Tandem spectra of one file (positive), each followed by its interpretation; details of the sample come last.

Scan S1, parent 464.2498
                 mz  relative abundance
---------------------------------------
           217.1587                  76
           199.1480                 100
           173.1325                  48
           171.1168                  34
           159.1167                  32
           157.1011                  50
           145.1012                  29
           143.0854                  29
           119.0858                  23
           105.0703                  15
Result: Likely formula C21H34O10 ([M+NH4]+, ion C21H38NO10+). Estimated probability 0.92. tR 202 s.
Peak assignments: 105.0703: C8H9+ | 119.0858: C9H11+ | 143.0854: C11H11+ | 145.1012: C11H13+ | 157.1011: C12H13+ | 159.1167: C12H15+ | 171.1168: C13H15+ | 173.1325: C13H17+ | 199.1480: C15H19+ | 217.1587: C15H21O+

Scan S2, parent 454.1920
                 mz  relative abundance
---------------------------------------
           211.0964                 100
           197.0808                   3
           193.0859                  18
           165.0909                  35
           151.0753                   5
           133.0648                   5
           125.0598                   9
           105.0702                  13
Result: Formula C18H28O12 ([M+NH4]+), rings plus double bonds: 5. No structure assigned. tR 197 s.
Peak assignments: 105.0702: C8H9+ | 125.0598: C7H9O2+ | 133.0648: C9H9O+ | 151.0753: C9H11O2+ | 165.0909: C10H13O2+ | 193.0859: C11H13O3+ | 211.0964: C11H15O4+

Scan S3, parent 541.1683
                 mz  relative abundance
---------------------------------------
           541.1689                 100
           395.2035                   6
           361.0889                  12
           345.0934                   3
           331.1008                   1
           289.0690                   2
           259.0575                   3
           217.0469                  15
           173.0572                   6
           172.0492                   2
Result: Likely formula C26H30O11 ([M+Na]+, ion C26H30NaO11+). Estimated probability 0.95. tR 206 s.
Peak assignments: 172.0492: C9H9NaO2+• | 173.0572: C9H10NaO2+ | 217.0469: C10H10NaO4+ | 259.0575: C12H12NaO5+ | 289.0690: C13H14NaO6+ | 331.1008: C12H20NaO9+ | 361.0889: C16H18NaO8+ | 541.1689: C26H30NaO11+ (precursor)

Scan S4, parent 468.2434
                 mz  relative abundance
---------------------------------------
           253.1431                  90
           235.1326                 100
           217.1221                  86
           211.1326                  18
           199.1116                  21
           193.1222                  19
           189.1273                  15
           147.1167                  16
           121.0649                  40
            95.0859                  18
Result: Likely formula C20H34O11 ([M+NH4]+, ion C20H38NO11+). Estimated probability 0.99. tR 200 s.
Peak assignments: 95.0859: C7H11+ | 121.0649: C8H9O+ | 147.1167: C11H15+ | 189.1273: C13H17O+ | 193.1222: C12H17O2+ | 199.1116: C14H15O+ | 211.1326: C12H19O3+ | 217.1221: C14H17O2+ | 235.1326: C14H19O3+ | 253.1431: C14H21O4+

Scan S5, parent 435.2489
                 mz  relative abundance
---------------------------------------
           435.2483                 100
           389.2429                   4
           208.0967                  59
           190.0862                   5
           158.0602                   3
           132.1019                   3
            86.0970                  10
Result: Best ion formula, uncertain: C23H35N2O6+. Estimated probability 0.87. tR 208 s.
Peak assignments: 86.0970: C5H12N+ | 132.1019: C6H14NO2+ | 158.0602: C10H8NO+ | 190.0862: C11H12NO2+ | 208.0967: C11H14NO3+ | 389.2429: C22H33N2O4+ | 435.2483: C23H35N2O6+ (precursor)
Candidates for C23H34N2O6 [M+H]+, with the chance of each: CCC(C)C(C(=O)O)N(C(=O)CCCCCO)C(=O)C(Cc1ccccc1)NC(C)=O (in silico), p=13% | not listed, p=87%

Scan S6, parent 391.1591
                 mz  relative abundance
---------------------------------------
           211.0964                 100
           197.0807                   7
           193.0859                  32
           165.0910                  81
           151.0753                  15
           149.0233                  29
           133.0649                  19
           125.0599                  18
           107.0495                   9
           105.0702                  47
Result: Likely formula C17H26O10 ([M+H]+, ion C17H27O10+). Estimated probability 0.98. tR 197 s.
Peak assignments: 105.0702: C8H9+ | 107.0495: C7H7O+ | 125.0599: C7H9O2+ | 133.0649: C9H9O+ | 149.0233: C8H5O3+ | 151.0753: C9H11O2+ | 165.0910: C10H13O2+ | 193.0859: C11H13O3+ | 197.0807: C10H13O4+ | 211.0964: C11H15O4+
Candidates for C17H26O10 [M+H]+, with the chance of each: Mussaenoside, COC(=O)C1=COC(OC2OC(CO)C(O)C(O)C2O)C2C1CCC2(C)O, p=17% | COC(=O)C1COC(OC2OC(CO)C(O)C(O)C2O)C2C(CO)=CCC12, p=8% | COC(=O)C1COC(=O)C2C(C)CC(OC3OC(CO)C(O)C(O)C3O)C12, p=5% | COC(=O)C1=COC(OCC2OC(O)C(O)C(O)C2O)C2C1CCC2(C)O, p=5% | not listed, p=65%

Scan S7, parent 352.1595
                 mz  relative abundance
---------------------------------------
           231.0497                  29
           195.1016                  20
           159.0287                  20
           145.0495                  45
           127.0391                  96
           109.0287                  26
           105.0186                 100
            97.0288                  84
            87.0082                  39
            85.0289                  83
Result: Likely formula C14H22O9 ([M+NH4]+, ion C14H26NO9+). Estimated probability 0.98. tR 192 s.
Peak assignments: 85.0289: C4H5O2+ | 87.0082: C3H3O3+ | 97.0288: C5H5O2+ | 105.0186: C3H5O4+ | 109.0287: C6H5O2+ | 127.0391: C6H7O3+ | 145.0495: C6H9O4+ | 159.0287: C6H7O5+ | 195.1016: C11H15O3+

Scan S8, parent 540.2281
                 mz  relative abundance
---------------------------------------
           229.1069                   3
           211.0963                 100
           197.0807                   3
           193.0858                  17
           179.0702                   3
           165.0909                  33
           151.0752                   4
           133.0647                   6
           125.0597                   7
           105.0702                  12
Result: Likely formula C22H34O14 ([M+NH4]+, ion C22H38NO14+). Estimated probability 1.00. tR 191 s.
Peak assignments: 105.0702: C8H9+ | 125.0597: C7H9O2+ | 133.0647: C9H9O+ | 165.0909: C10H13O2+ | 193.0858: C11H13O3+ | 211.0963: C11H15O4+

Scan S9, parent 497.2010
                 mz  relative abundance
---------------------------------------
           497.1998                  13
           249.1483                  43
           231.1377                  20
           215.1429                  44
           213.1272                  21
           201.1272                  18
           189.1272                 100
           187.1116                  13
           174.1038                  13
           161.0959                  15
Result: Composition C24H33O11+; not identified further. Estimated probability 0.94. tR 203 s.
Peak assignments: 161.0959: C11H13O+ | 174.1038: C12H14O+• | 187.1116: C13H15O+ | 189.1272: C13H17O+ | 201.1272: C14H17O+ | 213.1272: C15H17O+ | 215.1429: C15H19O+ | 231.1377: C15H19O2+ | 249.1483: C15H21O3+ | 497.1998: C24H33O11+ (precursor)

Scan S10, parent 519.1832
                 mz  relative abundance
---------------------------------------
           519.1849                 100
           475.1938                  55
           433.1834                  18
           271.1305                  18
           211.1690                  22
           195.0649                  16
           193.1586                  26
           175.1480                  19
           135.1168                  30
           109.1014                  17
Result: Likely formula C24H32O11 ([M+Na]+, ion C24H32NaO11+). Estimated probability 0.95. tR 210 s.
Peak assignments: 109.1014: C8H13+ | 135.1168: C10H15+ | 175.1480: C13H19+ | 193.1586: C13H21O+ | 195.0649: C10H11O4+ | 211.1690: C13H23O2+ | 271.1305: C15H20NaO3+ | 433.1834: C21H30NaO8+ | 475.1938: C23H32NaO9+ | 519.1849: C24H32NaO11+ (precursor)

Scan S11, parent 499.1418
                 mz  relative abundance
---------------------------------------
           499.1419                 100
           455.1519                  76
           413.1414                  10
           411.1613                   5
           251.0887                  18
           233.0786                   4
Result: Likely formula C20H28O13 ([M+Na]+, ion C20H28NaO13+). Estimated probability 0.97. tR 206 s.
Peak assignments: 233.0786: C11H14NaO4+ | 251.0887: C11H16NaO5+ | 413.1414: C17H26NaO10+ | 455.1519: C19H28NaO11+ | 499.1419: C20H28NaO13+ (precursor)

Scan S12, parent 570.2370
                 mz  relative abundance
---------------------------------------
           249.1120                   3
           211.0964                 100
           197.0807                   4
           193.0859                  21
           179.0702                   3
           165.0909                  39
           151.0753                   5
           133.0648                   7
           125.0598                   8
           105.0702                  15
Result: Likely formula C23H36O15 ([M+NH4]+, ion C23H40NO15+). Estimated probability 0.99. tR 194 s.
Peak assignments: 105.0702: C8H9+ | 125.0598: C7H9O2+ | 133.0648: C9H9O+ | 151.0753: C9H11O2+ | 165.0909: C10H13O2+ | 193.0859: C11H13O3+ | 197.0807: C10H13O4+ | 211.0964: C11H15O4+

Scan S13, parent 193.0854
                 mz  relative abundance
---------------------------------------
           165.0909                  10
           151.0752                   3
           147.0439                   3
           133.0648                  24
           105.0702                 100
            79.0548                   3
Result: Composition C11H13O3+; not identified further. Estimated probability 0.99. May be an in-source fragment of S8. tR 194 s.
Peak assignments: 105.0702: C8H9+ | 133.0648: C9H9O+ | 165.0909: C10H13O2+

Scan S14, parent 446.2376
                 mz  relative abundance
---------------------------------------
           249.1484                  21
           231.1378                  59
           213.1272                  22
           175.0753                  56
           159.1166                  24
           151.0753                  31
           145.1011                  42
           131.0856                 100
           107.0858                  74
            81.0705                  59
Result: Likely formula C21H32O9 ([M+NH4]+, ion C21H36NO9+). Estimated probability 0.97. tR 203 s.
Peak assignments: 81.0705: C6H9+ | 107.0858: C8H11+ | 131.0856: C10H11+ | 145.1011: C11H13+ | 151.0753: C9H11O2+ | 159.1166: C12H15+ | 175.0753: C11H11O2+ | 213.1272: C15H17O+ | 231.1378: C15H19O2+ | 249.1484: C15H21O3+

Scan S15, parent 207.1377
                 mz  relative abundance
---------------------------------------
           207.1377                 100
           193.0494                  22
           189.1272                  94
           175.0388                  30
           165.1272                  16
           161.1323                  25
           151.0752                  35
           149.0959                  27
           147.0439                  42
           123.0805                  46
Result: Composition C13H19O2+; not identified further. Estimated probability 1.00. tR 190 s.
Peak assignments: 123.0805: C8H11O+ | 149.0959: C10H13O+ | 151.0752: C9H11O2+ | 161.1323: C12H17+ | 165.1272: C11H17O+ | 189.1272: C13H17O+ | 207.1377: C13H19O2+ (precursor)

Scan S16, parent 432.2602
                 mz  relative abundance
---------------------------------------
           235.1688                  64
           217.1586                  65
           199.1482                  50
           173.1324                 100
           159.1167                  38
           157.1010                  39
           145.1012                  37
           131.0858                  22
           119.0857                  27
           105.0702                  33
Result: Likely formula C21H34O8 ([M+NH4]+, ion C21H38NO8+). Estimated probability 0.98. tR 204 s.
Peak assignments: 105.0702: C8H9+ | 119.0857: C9H11+ | 131.0858: C10H11+ | 145.1012: C11H13+ | 157.1010: C12H13+ | 159.1167: C12H15+ | 173.1324: C13H17+ | 199.1482: C15H19+ | 217.1586: C15H21O+ | 235.1688: C15H23O2+

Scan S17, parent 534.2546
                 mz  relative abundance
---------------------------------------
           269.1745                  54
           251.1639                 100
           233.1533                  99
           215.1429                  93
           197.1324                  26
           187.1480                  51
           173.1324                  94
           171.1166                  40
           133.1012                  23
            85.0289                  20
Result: Likely formula C24H36O12 ([M+NH4]+, ion C24H40NO12+). Estimated probability 0.99. tR 193 s.
Peak assignments: 85.0289: C4H5O2+ | 133.1012: C10H13+ | 171.1166: C13H15+ | 173.1324: C13H17+ | 187.1480: C14H19+ | 197.1324: C15H17+ | 215.1429: C15H19O+ | 233.1533: C15H21O2+ | 251.1639: C15H23O3+ | 269.1745: C15H25O4+

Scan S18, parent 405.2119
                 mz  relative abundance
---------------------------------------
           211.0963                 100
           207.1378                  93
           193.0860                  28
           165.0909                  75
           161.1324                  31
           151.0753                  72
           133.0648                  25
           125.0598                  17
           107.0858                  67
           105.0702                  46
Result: Likely formula C19H32O9 ([M+H]+, ion C19H33O9+). Estimated probability 0.92. tR 193 s.
Peak assignments: 105.0702: C8H9+ | 107.0858: C8H11+ | 125.0598: C7H9O2+ | 133.0648: C9H9O+ | 151.0753: C9H11O2+ | 161.1324: C12H17+ | 165.0909: C10H13O2+ | 193.0860: C11H13O3+ | 207.1378: C13H19O2+ | 211.0963: C11H15O4+

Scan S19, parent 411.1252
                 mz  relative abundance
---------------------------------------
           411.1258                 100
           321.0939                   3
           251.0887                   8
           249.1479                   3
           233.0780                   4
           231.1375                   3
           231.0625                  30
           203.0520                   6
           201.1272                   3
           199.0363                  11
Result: Likely formula C17H24O10 ([M+Na]+, ion C17H24NaO10+). Estimated probability 0.96. tR 198 s.
Peak assignments: 199.0363: C10H8NaO3+ | 201.1272: C14H17O+ | 203.0520: C6H12NaO6+ | 231.0625: C11H12NaO4+ | 231.1375: C15H19O2+ | 233.0780: C11H14NaO4+ | 249.1479: C15H21O3+ | 251.0887: C11H16NaO5+ | 321.0939: C14H18NaO7+ | 411.1258: C17H24NaO10+ (precursor)
Candidates for C17H24O10 [M+Na]+, with the chance of each: COC(=O)C1=COC(OC2OC(CO)C(O)C(O)C2O)C2C1=CCC2(C)O, p=10% | not listed, p=90%

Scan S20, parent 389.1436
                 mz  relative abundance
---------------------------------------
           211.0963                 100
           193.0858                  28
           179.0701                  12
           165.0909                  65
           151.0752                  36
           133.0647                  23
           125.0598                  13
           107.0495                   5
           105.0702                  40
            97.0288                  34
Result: Likely formula C17H24O10 ([M+H]+, ion C17H25O10+). Estimated probability 0.86. tR 199 s.
Peak assignments: 97.0288: C5H5O2+ | 105.0702: C8H9+ | 107.0495: C7H7O+ | 125.0598: C7H9O2+ | 133.0647: C9H9O+ | 151.0752: C9H11O2+ | 165.0909: C10H13O2+ | 179.0701: C10H11O3+ | 193.0858: C11H13O3+ | 211.0963: C11H15O4+

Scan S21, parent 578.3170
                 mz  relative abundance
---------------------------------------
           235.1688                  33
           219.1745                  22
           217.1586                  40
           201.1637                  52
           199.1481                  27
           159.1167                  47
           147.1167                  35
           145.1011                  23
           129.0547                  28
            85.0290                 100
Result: Likely formula C27H44O12 ([M+NH4]+, ion C27H48NO12+). Estimated probability 0.99. tR 211 s.
Peak assignments: 85.0290: C4H5O2+ | 129.0547: C6H9O3+ | 145.1011: C11H13+ | 147.1167: C11H15+ | 159.1167: C12H15+ | 199.1481: C15H19+ | 201.1637: C15H21+ | 217.1586: C15H21O+ | 219.1745: C15H23O+ | 235.1688: C15H23O2+

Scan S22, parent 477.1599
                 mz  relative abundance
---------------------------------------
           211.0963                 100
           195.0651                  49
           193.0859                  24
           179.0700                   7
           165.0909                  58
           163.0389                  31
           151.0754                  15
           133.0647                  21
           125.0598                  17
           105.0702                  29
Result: Best ion formula, uncertain: C20H29O13+. Estimated probability 0.87. tR 207 s.
Peak assignments: 105.0702: C8H9+ | 125.0598: C7H9O2+ | 133.0647: C9H9O+ | 151.0754: C9H11O2+ | 163.0389: C9H7O3+ | 165.0909: C10H13O2+ | 179.0700: C10H11O3+ | 193.0859: C11H13O3+ | 195.0651: C10H11O4+ | 211.0963: C11H15O4+

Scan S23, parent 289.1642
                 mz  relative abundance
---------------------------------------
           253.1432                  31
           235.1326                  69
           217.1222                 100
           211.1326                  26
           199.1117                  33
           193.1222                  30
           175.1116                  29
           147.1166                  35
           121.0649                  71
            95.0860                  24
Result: Likely formula C14H24O6 ([M+H]+, ion C14H25O6+). Estimated probability 0.99. tR 200 s.
Peak assignments: 95.0860: C7H11+ | 121.0649: C8H9O+ | 147.1166: C11H15+ | 175.1116: C12H15O+ | 193.1222: C12H17O2+ | 199.1117: C14H15O+ | 211.1326: C12H19O3+ | 217.1222: C14H17O2+ | 235.1326: C14H19O3+ | 253.1432: C14H21O4+
Candidates for C14H24O6 [M+H]+, with the chance of each: 3,10-dihydroxy-4,9-dimethyldodec-6-enedioic acid, CC(CC=CCC(C)C(O)CC(=O)O)C(O)CC(=O)O, p=30% | not listed, p=70%

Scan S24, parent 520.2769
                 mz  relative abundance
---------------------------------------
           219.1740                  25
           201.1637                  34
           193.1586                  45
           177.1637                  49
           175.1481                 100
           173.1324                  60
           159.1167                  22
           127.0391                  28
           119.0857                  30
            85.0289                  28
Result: Likely formula C24H38O11 ([M+NH4]+, ion C24H42NO11+). Estimated probability 0.99. tR 196 s.
Peak assignments: 85.0289: C4H5O2+ | 119.0857: C9H11+ | 127.0391: C6H7O3+ | 159.1167: C12H15+ | 173.1324: C13H17+ | 175.1481: C13H19+ | 177.1637: C13H21+ | 193.1586: C13H21O+ | 201.1637: C15H21+ | 219.1740: C15H23O+

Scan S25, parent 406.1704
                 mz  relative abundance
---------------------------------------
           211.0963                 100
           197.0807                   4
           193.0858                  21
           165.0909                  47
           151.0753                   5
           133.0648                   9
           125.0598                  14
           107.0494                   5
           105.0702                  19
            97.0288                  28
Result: Likely formula C17H24O10 ([M+NH4]+, ion C17H28NO10+). Class: Prenol lipids. Estimated probability 0.98. tR 202 s.
Peak assignments: 97.0288: C5H5O2+ | 105.0702: C8H9+ | 107.0494: C7H7O+ | 125.0598: C7H9O2+ | 133.0648: C9H9O+ | 151.0753: C9H11O2+ | 165.0909: C10H13O2+ | 193.0858: C11H13O3+ | 197.0807: C10H13O4+ | 211.0963: C11H15O4+

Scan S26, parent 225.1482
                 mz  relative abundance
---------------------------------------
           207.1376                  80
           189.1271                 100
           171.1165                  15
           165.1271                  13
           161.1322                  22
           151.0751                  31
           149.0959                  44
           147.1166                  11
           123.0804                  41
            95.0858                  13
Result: Likely formula C13H20O3 ([M+H]+, ion C13H21O3+). Estimated probability 0.96. tR 209 s.
Peak assignments: 95.0858: C7H11+ | 123.0804: C8H11O+ | 147.1166: C11H15+ | 149.0959: C10H13O+ | 151.0751: C9H11O2+ | 161.1322: C12H17+ | 165.1271: C11H17O+ | 171.1165: C13H15+ | 189.1271: C13H17O+ | 207.1376: C13H19O2+

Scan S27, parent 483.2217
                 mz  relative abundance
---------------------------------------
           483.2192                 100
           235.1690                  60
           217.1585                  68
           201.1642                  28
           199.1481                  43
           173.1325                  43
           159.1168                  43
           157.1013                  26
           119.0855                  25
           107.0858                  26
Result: Composition C24H35O10+; not identified further. Estimated probability 0.98. tR 211 s.
Peak assignments: 107.0858: C8H11+ | 119.0855: C9H11+ | 157.1013: C12H13+ | 159.1168: C12H15+ | 173.1325: C13H17+ | 199.1481: C15H19+ | 201.1642: C15H21+ | 217.1585: C15H21O+ | 235.1690: C15H23O2+ | 483.2192: C24H35O10+ (precursor)

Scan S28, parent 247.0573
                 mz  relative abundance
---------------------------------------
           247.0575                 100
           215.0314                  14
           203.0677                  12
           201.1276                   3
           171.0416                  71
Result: Likely formula C11H12O5 ([M+Na]+, ion C11H12NaO5+). Estimated probability 0.92. tR 191 s.
Peak assignments: 171.0416: C9H8NaO2+ | 203.0677: C10H12NaO3+ | 215.0314: C10H8NaO4+ | 247.0575: C11H12NaO5+ (precursor)

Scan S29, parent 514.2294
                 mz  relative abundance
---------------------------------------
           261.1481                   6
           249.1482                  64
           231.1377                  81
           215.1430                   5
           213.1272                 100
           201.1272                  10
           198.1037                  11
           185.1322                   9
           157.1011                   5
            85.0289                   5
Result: Likely formula C24H32O11 ([M+NH4]+, ion C24H36NO11+). Estimated probability 0.98. tR 207 s.
Peak assignments: 85.0289: C4H5O2+ | 157.1011: C12H13+ | 185.1322: C14H17+ | 198.1037: C14H14O+• | 201.1272: C14H17O+ | 213.1272: C15H17O+ | 215.1430: C15H19O+ | 231.1377: C15H19O2+ | 249.1482: C15H21O3+ | 261.1481: C16H21O3+

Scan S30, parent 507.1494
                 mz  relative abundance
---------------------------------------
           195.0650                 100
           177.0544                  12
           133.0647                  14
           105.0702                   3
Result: Best ion formula, uncertain: C24H27O12+. Estimated probability 0.85. tR 199 s.
Peak assignments: 133.0647: C9H9O+ | 177.0544: C10H9O3+ | 195.0650: C10H11O4+

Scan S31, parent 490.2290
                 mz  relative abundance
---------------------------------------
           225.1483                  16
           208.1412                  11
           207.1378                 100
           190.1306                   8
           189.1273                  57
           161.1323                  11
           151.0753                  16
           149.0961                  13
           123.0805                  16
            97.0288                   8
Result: Likely formula C22H32O11 ([M+NH4]+, ion C22H36NO11+). Estimated probability 0.98. tR 205 s.
Peak assignments: 97.0288: C5H5O2+ | 123.0805: C8H11O+ | 149.0961: C10H13O+ | 151.0753: C9H11O2+ | 161.1323: C12H17+ | 189.1273: C13H17O+ | 207.1378: C13H19O2+ | 225.1483: C13H21O3+

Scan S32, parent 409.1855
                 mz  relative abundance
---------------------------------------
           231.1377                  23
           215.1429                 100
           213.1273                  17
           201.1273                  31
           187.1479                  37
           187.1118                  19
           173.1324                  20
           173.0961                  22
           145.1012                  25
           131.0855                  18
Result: Composition C21H29O8+; not identified further. Estimated probability 0.96. tR 206 s.
Peak assignments: 131.0855: C10H11+ | 145.1012: C11H13+ | 173.0961: C12H13O+ | 173.1324: C13H17+ | 187.1118: C13H15O+ | 187.1479: C14H19+ | 201.1273: C14H17O+ | 213.1273: C15H17O+ | 215.1429: C15H19O+ | 231.1377: C15H19O2+

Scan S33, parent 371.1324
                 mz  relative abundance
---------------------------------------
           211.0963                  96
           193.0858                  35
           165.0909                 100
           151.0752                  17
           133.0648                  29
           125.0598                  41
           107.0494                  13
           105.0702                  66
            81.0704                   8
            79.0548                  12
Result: Composition C17H23O9+; not identified further. Estimated probability 1.00. tR 201 s.
Peak assignments: 79.0548: C6H7+ | 81.0704: C6H9+ | 105.0702: C8H9+ | 107.0494: C7H7O+ | 125.0598: C7H9O2+ | 133.0648: C9H9O+ | 151.0752: C9H11O2+ | 165.0909: C10H13O2+ | 193.0858: C11H13O3+ | 211.0963: C11H15O4+
Candidates, with the chance of each: Verbenalin, COC(=O)C1=COC(OC2OC(CO)C(O)C(O)C2O)C2C(C)CC(=O)C12 as [M+H-H2O]+, p=17% | COC(=O)C1=COC(OC2OC3COC(C3O)C2O)C2C(C)C(=O)CC12 as [M+H]+, p=4% | not listed, p=79%

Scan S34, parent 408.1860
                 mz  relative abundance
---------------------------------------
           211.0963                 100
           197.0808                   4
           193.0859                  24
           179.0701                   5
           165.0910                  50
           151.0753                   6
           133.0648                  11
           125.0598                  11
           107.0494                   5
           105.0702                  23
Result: Likely formula C17H26O10 ([M+NH4]+, ion C17H30NO10+). Estimated probability 1.00. tR 194 s.
Peak assignments: 105.0702: C8H9+ | 107.0494: C7H7O+ | 125.0598: C7H9O2+ | 133.0648: C9H9O+ | 151.0753: C9H11O2+ | 165.0910: C10H13O2+ | 179.0701: C10H11O3+ | 193.0859: C11H13O3+ | 197.0808: C10H13O4+ | 211.0963: C11H15O4+
Candidates for C17H26O10 [M+NH4]+, with the chance of each: Mussaenoside, COC(=O)C1=COC(OC2OC(CO)C(O)C(O)C2O)C2C1CCC2(C)O, p=13% | COC(=O)C1COC(OC2OC(CO)C(O)C(O)C2O)C2C(CO)=CCC12, p=9% | not listed, p=78%

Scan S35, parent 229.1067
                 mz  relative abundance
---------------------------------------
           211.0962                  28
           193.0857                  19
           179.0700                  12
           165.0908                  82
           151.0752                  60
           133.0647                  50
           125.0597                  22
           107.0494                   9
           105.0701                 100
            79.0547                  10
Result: Likely formula C11H16O5 ([M+H]+, ion C11H17O5+). Estimated probability 0.98. tR 192 s.
Peak assignments: 79.0547: C6H7+ | 105.0701: C8H9+ | 107.0494: C7H7O+ | 125.0597: C7H9O2+ | 133.0647: C9H9O+ | 151.0752: C9H11O2+ | 165.0908: C10H13O2+ | 179.0700: C10H11O3+ | 193.0857: C11H13O3+ | 211.0962: C11H15O4+
Candidates for C11H16O5 [M+H]+, with the chance of each: COC(=O)C1C(O)CCC2C(C)OC(=O)C21, p=8% | COC(=O)C1COC(=O)C2C(C)C(O)CC12, p=4% | not listed, p=88%

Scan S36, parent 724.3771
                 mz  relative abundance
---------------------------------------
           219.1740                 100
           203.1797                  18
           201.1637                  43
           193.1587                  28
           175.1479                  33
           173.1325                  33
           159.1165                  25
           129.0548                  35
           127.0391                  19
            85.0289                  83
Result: Likely formula C33H54O16 ([M+NH4]+, ion C33H58NO16+). Estimated probability 0.97. tR 210 s.
Peak assignments: 85.0289: C4H5O2+ | 127.0391: C6H7O3+ | 129.0548: C6H9O3+ | 159.1165: C12H15+ | 173.1325: C13H17+ | 175.1479: C13H19+ | 193.1587: C13H21O+ | 201.1637: C15H21+ | 203.1797: C15H23+ | 219.1740: C15H23O+
Candidates for C33H54O16 [M+NH4]+, with the chance of each: CC(C=CC1=C(C)CC(OC2OC(CO)C(O)C(O)C2O)CC1(C)C)=CCOC1OC(COC2OC(C)C(O)C(O)C2O)C(O)C(O)C1O, p=14% | not listed, p=86%

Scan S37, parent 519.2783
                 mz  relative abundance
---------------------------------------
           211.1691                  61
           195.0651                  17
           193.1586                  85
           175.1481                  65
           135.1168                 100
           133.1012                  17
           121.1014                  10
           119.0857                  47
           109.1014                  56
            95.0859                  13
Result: Likely formula C25H42O11 ([M+H]+, ion C25H43O11+). Estimated probability 0.94. tR 208 s.
Peak assignments: 95.0859: C7H11+ | 109.1014: C8H13+ | 119.0857: C9H11+ | 121.1014: C9H13+ | 133.1012: C10H13+ | 135.1168: C10H15+ | 175.1481: C13H19+ | 193.1586: C13H21O+ | 195.0651: C10H11O4+ | 211.1691: C13H23O2+

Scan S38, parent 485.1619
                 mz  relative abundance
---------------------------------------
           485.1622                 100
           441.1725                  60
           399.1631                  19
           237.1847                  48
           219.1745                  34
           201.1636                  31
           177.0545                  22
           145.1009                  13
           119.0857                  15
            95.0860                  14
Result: Likely formula C20H30O12 ([M+Na]+, ion C20H30NaO12+). Estimated probability 0.92. tR 207 s.
Peak assignments: 95.0860: C7H11+ | 119.0857: C9H11+ | 145.1009: C11H13+ | 177.0545: C10H9O3+ | 201.1636: C15H21+ | 219.1745: C15H23O+ | 237.1847: C15H25O2+ | 399.1631: C17H28NaO9+ | 441.1725: C19H30NaO10+ | 485.1622: C20H30NaO12+ (precursor)

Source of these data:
Organism or sample type: Stachytarpheta cayennensis
Acquired on: Q Exactive
This injection: material: plant; extract: methanol-water (4:1); method: C18 reverse phase, positive mode, Q Exactive; latitude and longitude as deposited: 21.62 N, 158.02 W
Title: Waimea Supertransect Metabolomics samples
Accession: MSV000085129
